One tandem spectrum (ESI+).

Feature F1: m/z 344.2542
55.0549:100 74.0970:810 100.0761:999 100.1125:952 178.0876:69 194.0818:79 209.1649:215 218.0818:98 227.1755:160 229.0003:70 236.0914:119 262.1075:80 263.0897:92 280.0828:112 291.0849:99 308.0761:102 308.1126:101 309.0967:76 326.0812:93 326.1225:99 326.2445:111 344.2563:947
Likely formula C17H33N3O4 ([M+H]+, ion C17H34N3O4+). RT = 1.8 min.
Peak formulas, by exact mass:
  344.2563: C17H34N3O4+ precursor
  326.2445: C17H32N3O3+
  227.1755: C12H23N2O2+
  209.1649: C12H21N2O+
  178.0876: C10H12NO2+
  100.1125: C6H14N+
  100.0761: C5H10NO+
  74.0970: C4H12N+
  55.0549: C4H7+

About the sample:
Source given for the study: environmental samples
Instrument: Q Exactive
Method: LC-MS/MS positive mode, Q Exactive
Material: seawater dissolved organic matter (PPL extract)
Setting: shipboard incubation experiment
Title: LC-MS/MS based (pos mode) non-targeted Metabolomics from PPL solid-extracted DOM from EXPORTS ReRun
